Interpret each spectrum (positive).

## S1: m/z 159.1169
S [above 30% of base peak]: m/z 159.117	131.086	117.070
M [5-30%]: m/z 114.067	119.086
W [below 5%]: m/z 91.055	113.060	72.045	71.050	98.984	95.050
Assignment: Composition C12H15+; not identified further. Confidence 0.97. Retention time: 13.5 min.
Peak formulas, by exact mass: 159.117: precursor; 131.086: C10H11+; 119.086: C9H11+; 117.070: C9H9+; 91.055: C7H7+

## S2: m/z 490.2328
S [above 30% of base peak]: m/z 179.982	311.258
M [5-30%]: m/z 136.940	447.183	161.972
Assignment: Not annotated. Retention time: 12.6 min.

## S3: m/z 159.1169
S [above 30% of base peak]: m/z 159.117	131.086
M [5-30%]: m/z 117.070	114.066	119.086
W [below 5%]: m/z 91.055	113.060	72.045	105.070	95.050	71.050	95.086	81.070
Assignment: Composition C12H15+; not identified further. Confidence 0.97. Retention time: 14.7 min.
Peak formulas, by exact mass: 159.117: precursor; 131.086: C10H11+; 119.086: C9H11+; 117.070: C9H9+; 105.070: C8H9+; 95.086: C7H11+; 91.055: C7H7+; 81.070: C6H9+

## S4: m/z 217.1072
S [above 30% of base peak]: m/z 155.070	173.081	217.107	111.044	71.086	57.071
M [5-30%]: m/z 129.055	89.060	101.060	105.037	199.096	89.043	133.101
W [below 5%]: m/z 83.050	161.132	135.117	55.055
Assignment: Composition C10H17O5+; not identified further. Confidence 0.99. Retention time: 13.6 min.
Peak formulas, by exact mass: 217.107: precursor; 199.096: C10H15O4+; 173.081: C8H13O4+; 155.070: C8H11O3+; 129.055: C6H9O3+; 111.044: C6H7O2+; 101.060: C5H9O2+; 89.060: C4H9O2+; 83.050: C5H7O+; 71.086: C5H11+; 57.071: C4H9+; 55.055: C4H7+

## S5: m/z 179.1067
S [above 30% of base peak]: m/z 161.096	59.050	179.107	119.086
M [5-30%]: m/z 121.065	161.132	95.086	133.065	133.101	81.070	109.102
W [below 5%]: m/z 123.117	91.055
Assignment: C11H15O2+; most likely C11H14O2 as [M+H]+. No structure assigned. Class: Organooxygen compounds. Confidence 0.95. Retention time: 12.8 min.
Peak formulas, by exact mass: 179.107: precursor; 161.096: C11H13O+; 133.101: C10H13+; 133.065: C9H9O+; 123.117: C9H15+; 121.065: C8H9O+; 119.086: C9H11+; 109.102: C8H13+; 95.086: C7H11+; 91.055: C7H7+; 81.070: C6H9+; 59.050: C3H7O+
Candidates for C11H14O2 [M+H]+, with the chance of each: 0.31 1-[4-(2-hydroxypropan-2-yl)phenyl]ethanone, CC(=O)c1ccc(C(C)(C)O)cc1; 0.08 1-[3-(2-hydroxypropan-2-yl)phenyl]ethanone, CC(=O)c1cccc(C(C)(C)O)c1; 0.61 none of these

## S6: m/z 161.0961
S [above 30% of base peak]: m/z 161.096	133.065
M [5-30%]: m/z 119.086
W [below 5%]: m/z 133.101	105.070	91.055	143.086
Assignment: Composition C11H13O+; not identified further. Confidence 1.00. Retention time: 15.0 min.
Peak formulas, by exact mass: 161.096: precursor; 143.086: C11H11+; 133.101: C10H13+; 133.065: C9H9O+; 119.086: C9H11+; 105.070: C8H9+; 91.055: C7H7+

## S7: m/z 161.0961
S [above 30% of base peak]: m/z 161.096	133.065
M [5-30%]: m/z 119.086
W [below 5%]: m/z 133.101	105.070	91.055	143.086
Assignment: Composition C11H13O+; not identified further. Confidence 1.00. Retention time: 15.5 min.
Peak formulas, by exact mass: 161.096: precursor; 143.086: C11H11+; 133.101: C10H13+; 133.065: C9H9O+; 119.086: C9H11+; 105.070: C8H9+; 91.055: C7H7+

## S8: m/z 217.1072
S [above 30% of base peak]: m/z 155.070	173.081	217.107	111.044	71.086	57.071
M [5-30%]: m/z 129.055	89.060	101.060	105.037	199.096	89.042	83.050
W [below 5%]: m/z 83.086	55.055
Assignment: Composition C10H17O5+; not identified further. Confidence 0.99. Retention time: 15.6 min.
Peak formulas, by exact mass: 217.107: precursor; 199.096: C10H15O4+; 173.081: C8H13O4+; 155.070: C8H11O3+; 129.055: C6H9O3+; 111.044: C6H7O2+; 101.060: C5H9O2+; 89.060: C4H9O2+; 83.086: C6H11+; 83.050: C5H7O+; 71.086: C5H11+; 57.071: C4H9+; 55.055: C4H7+

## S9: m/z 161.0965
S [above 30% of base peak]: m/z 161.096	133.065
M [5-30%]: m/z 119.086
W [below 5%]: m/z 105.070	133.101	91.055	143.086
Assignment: Composition C11H13O+; not identified further. Confidence 1.00. Retention time: 13.9 min.
Peak formulas, by exact mass: 161.096: precursor; 143.086: C11H11+; 133.101: C10H13+; 133.065: C9H9O+; 119.086: C9H11+; 105.070: C8H9+; 91.055: C7H7+

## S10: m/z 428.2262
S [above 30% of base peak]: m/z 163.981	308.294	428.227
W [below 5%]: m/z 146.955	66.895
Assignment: Not annotated. Retention time: 14.2 min.

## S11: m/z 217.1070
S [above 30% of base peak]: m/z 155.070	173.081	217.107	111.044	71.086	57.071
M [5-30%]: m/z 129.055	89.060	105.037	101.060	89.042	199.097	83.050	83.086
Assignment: Composition C10H17O5+; not identified further. Confidence 0.99. Retention time: 15.1 min.
Peak formulas, by exact mass: 217.107: precursor; 199.097: C10H15O4+; 173.081: C8H13O4+; 155.070: C8H11O3+; 129.055: C6H9O3+; 111.044: C6H7O2+; 101.060: C5H9O2+; 89.060: C4H9O2+; 83.086: C6H11+; 83.050: C5H7O+; 71.086: C5H11+; 57.071: C4H9+

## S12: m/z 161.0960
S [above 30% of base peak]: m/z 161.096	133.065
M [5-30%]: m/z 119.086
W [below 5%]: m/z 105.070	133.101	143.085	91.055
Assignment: Composition C11H13O+; not identified further. Confidence 1.00. Retention time: 13.3 min.
Peak formulas, by exact mass: 161.096: precursor; 143.085: C11H11+; 133.101: C10H13+; 133.065: C9H9O+; 119.086: C9H11+; 105.070: C8H9+; 91.055: C7H7+

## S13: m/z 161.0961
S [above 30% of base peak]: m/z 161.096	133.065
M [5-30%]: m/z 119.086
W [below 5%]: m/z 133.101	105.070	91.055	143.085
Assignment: Composition C11H13O+; not identified further. Confidence 1.00. Retention time: 16.1 min.
Peak formulas, by exact mass: 161.096: precursor; 143.085: C11H11+; 133.101: C10H13+; 133.065: C9H9O+; 119.086: C9H11+; 105.070: C8H9+; 91.055: C7H7+

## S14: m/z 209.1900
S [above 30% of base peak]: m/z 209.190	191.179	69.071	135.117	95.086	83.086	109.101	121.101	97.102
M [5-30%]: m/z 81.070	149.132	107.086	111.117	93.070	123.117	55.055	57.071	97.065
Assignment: Composition C14H25O+; not identified further. Class: Fatty Acyls. Confidence 1.00. Retention time: 12.5 min.
Peak formulas, by exact mass: 209.190: precursor; 191.179: C14H23+; 149.132: C11H17+; 135.117: C10H15+; 123.117: C9H15+; 121.101: C9H13+; 111.117: C8H15+; 109.101: C8H13+; 107.086: C8H11+; 97.102: C7H13+; 97.065: C6H9O+; 95.086: C7H11+; 93.070: C7H9+; 83.086: C6H11+; 81.070: C6H9+; 69.071: C5H9+; 57.071: C4H9+; 55.055: C4H7+

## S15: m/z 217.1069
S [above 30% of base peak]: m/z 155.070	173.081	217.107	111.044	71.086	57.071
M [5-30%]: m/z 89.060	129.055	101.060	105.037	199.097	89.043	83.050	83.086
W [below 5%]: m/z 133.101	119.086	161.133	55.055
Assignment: Composition C10H17O5+; not identified further. Confidence 0.99. Retention time: 14.6 min.
Peak formulas, by exact mass: 217.107: precursor; 199.097: C10H15O4+; 173.081: C8H13O4+; 155.070: C8H11O3+; 129.055: C6H9O3+; 119.086: C9H11+; 111.044: C6H7O2+; 101.060: C5H9O2+; 89.060: C4H9O2+; 83.086: C6H11+; 83.050: C5H7O+; 71.086: C5H11+; 57.071: C4H9+; 55.055: C4H7+

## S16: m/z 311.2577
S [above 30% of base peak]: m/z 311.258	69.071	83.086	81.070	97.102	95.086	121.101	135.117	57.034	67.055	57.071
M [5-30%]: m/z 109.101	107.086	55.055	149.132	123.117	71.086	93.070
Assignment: Composition C19H35O3+; not identified further. Class: Glycerolipids. Confidence 1.00. Retention time: 14.3 min.
Peak formulas, by exact mass: 311.258: precursor; 149.132: C11H17+; 135.117: C10H15+; 123.117: C9H15+; 121.101: C9H13+; 109.101: C8H13+; 107.086: C8H11+; 97.102: C7H13+; 95.086: C7H11+; 93.070: C7H9+; 83.086: C6H11+; 81.070: C6H9+; 71.086: C5H11+; 69.071: C5H9+; 67.055: C5H7+; 57.071: C4H9+; 57.034: C3H5O+; 55.055: C4H7+

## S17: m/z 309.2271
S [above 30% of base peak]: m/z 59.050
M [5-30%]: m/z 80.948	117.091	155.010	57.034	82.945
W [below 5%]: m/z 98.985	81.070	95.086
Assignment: C15H33O6+; most likely C15H32O6 as [M+H]+. No structure assigned. Class: Organooxygen compounds. Confidence 0.91. Retention time: 14.7 min.
Peak formulas, by exact mass: 117.091: C6H13O2+; 95.086: C7H11+; 81.070: C6H9+; 59.050: C3H7O+; 57.034: C3H5O+
Candidates for C15H32O6 [M+H]+, with the chance of each: 0.30 PPG (5), CC(O)COC(C)COC(C)COC(C)COC(C)CO; 0.05 CC(O)COCC(C)OC(C)COCC(C)OC(C)CO; 0.03 CC(O)COC(C)COCC(C)OCC(C)OCC(C)O; 0.62 none of these

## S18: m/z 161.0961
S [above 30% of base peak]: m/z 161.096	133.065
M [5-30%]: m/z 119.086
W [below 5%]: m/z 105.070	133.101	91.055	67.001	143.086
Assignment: Composition C11H13O+; not identified further. Confidence 1.00. Retention time: 14.4 min.
Peak formulas, by exact mass: 161.096: precursor; 143.086: C11H11+; 133.101: C10H13+; 133.065: C9H9O+; 119.086: C9H11+; 105.070: C8H9+; 91.055: C7H7+

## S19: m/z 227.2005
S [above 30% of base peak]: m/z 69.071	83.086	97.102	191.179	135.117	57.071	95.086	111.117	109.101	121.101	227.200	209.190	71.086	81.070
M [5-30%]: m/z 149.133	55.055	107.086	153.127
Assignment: Composition C14H27O2+; not identified further. Confidence 1.00. Retention time: 12.5 min.
Peak formulas, by exact mass: 227.200: precursor; 209.190: C14H25O+; 191.179: C14H23+; 153.127: C10H17O+; 149.133: C11H17+; 121.101: C9H13+; 111.117: C8H15+; 109.101: C8H13+; 107.086: C8H11+; 97.102: C7H13+; 95.086: C7H11+; 83.086: C6H11+; 81.070: C6H9+; 71.086: C5H11+; 69.071: C5H9+; 57.071: C4H9+; 55.055: C4H7+

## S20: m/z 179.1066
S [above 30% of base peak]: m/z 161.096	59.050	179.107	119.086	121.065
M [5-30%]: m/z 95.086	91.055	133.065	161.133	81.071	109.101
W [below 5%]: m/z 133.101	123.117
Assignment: Composition C11H15O2+; not identified further. Confidence 1.00. Retention time: 13.9 min.
Peak formulas, by exact mass: 179.107: precursor; 161.096: C11H13O+; 133.101: C10H13+; 133.065: C9H9O+; 123.117: C9H15+; 121.065: C8H9O+; 119.086: C9H11+; 109.101: C8H13+; 95.086: C7H11+; 91.055: C7H7+; 81.071: C6H9+; 59.050: C3H7O+

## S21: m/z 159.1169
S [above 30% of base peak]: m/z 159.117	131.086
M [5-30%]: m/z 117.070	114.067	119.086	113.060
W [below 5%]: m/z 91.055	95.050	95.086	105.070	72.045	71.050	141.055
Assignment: Composition C12H15+; not identified further. Confidence 0.97. Retention time: 14.2 min.
Peak formulas, by exact mass: 159.117: precursor; 131.086: C10H11+; 119.086: C9H11+; 117.070: C9H9+; 105.070: C8H9+; 95.086: C7H11+; 91.055: C7H7+

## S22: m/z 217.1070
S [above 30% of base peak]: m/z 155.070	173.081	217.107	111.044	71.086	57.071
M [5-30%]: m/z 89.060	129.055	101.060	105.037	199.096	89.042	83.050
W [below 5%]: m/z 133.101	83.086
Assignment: Composition C10H17O5+; not identified further. Confidence 0.99. Retention time: 12.5 min.
Peak formulas, by exact mass: 217.107: precursor; 199.096: C10H15O4+; 173.081: C8H13O4+; 155.070: C8H11O3+; 129.055: C6H9O3+; 111.044: C6H7O2+; 101.060: C5H9O2+; 89.060: C4H9O2+; 83.086: C6H11+; 83.050: C5H7O+; 71.086: C5H11+; 57.071: C4H9+

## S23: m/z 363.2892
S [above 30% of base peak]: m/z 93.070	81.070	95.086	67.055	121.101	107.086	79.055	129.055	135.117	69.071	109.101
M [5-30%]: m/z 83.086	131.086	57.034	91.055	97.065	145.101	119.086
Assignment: Composition C23H39O3+; not identified further. Confidence 1.00. Retention time: 14.3 min.
Peak formulas, by exact mass: 145.101: C11H13+; 135.117: C10H15+; 131.086: C10H11+; 129.055: C6H9O3+; 121.101: C9H13+; 119.086: C9H11+; 109.101: C8H13+; 107.086: C8H11+; 97.065: C6H9O+; 95.086: C7H11+; 93.070: C7H9+; 91.055: C7H7+; 83.086: C6H11+; 81.070: C6H9+; 79.055: C6H7+; 69.071: C5H9+; 67.055: C5H7+; 57.034: C3H5O+

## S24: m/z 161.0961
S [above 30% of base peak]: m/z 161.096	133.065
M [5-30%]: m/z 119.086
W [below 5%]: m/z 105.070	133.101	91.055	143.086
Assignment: Composition C11H13O+; not identified further. Confidence 1.00. Retention time: 12.8 min.
Peak formulas, by exact mass: 161.096: precursor; 143.086: C11H11+; 133.101: C10H13+; 133.065: C9H9O+; 119.086: C9H11+; 105.070: C8H9+; 91.055: C7H7+

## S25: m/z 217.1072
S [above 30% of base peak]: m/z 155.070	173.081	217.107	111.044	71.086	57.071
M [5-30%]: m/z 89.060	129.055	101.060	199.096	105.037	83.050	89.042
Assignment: Composition C10H17O5+; not identified further. Confidence 0.99. Retention time: 13.1 min.
Peak formulas, by exact mass: 217.107: precursor; 199.096: C10H15O4+; 173.081: C8H13O4+; 155.070: C8H11O3+; 129.055: C6H9O3+; 111.044: C6H7O2+; 101.060: C5H9O2+; 89.060: C4H9O2+; 83.050: C5H7O+; 71.086: C5H11+; 57.071: C4H9+

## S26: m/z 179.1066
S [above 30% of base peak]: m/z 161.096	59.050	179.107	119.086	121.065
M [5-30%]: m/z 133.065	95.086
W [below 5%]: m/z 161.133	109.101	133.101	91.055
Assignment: C11H15O2+; most likely C11H14O2 as [M+H]+. No structure assigned. Class: Organooxygen compounds. Confidence 0.96. Retention time: 13.4 min.
Peak formulas, by exact mass: 179.107: precursor; 161.096: C11H13O+; 133.101: C10H13+; 133.065: C9H9O+; 121.065: C8H9O+; 119.086: C9H11+; 109.101: C8H13+; 95.086: C7H11+; 91.055: C7H7+; 59.050: C3H7O+
Candidates for C11H14O2 [M+H]+, with the chance of each: 0.31 1-[4-(2-hydroxypropan-2-yl)phenyl]ethanone, CC(=O)c1ccc(C(C)(C)O)cc1; 0.08 1-[3-(2-hydroxypropan-2-yl)phenyl]ethanone, CC(=O)c1cccc(C(C)(C)O)c1; 0.61 none of these

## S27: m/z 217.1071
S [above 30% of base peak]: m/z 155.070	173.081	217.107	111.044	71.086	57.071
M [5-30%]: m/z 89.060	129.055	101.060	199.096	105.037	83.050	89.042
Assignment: Composition C10H17O5+; not identified further. Confidence 0.99. Retention time: 16.2 min.
Peak formulas, by exact mass: 217.107: precursor; 199.096: C10H15O4+; 173.081: C8H13O4+; 155.070: C8H11O3+; 129.055: C6H9O3+; 111.044: C6H7O2+; 101.060: C5H9O2+; 89.060: C4H9O2+; 83.050: C5H7O+; 71.086: C5H11+; 57.071: C4H9+

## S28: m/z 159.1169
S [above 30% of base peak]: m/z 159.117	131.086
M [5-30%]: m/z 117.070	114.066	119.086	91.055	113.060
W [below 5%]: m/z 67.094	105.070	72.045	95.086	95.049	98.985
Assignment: Composition C12H15+; not identified further. Confidence 0.97. Retention time: 16.4 min.
Peak formulas, by exact mass: 159.117: precursor; 131.086: C10H11+; 119.086: C9H11+; 117.070: C9H9+; 105.070: C8H9+; 95.086: C7H11+; 91.055: C7H7+

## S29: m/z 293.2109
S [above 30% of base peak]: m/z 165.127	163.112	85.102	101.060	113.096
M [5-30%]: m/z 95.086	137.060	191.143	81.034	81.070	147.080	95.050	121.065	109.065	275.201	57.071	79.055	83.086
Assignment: Composition C18H29O3+; not identified further. Confidence 1.00. Retention time: 12.2 min.
Peak formulas, by exact mass: 275.201: C18H27O2+; 191.143: C13H19O+; 165.127: C11H17O+; 163.112: C11H15O+; 147.080: C10H11O+; 137.060: C8H9O2+; 121.065: C8H9O+; 113.096: C7H13O+; 109.065: C7H9O+; 101.060: C5H9O2+; 95.086: C7H11+; 95.050: C6H7O+; 85.102: C6H13+; 83.086: C6H11+; 81.070: C6H9+; 81.034: C5H5O+; 79.055: C6H7+; 57.071: C4H9+

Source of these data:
Source given for the study: Bathymodiolus antarcticus|1684310
Mass spectrometer: Q Exactive
Preparation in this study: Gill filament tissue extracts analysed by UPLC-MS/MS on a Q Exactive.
Sample metadata: material: gill filament
Data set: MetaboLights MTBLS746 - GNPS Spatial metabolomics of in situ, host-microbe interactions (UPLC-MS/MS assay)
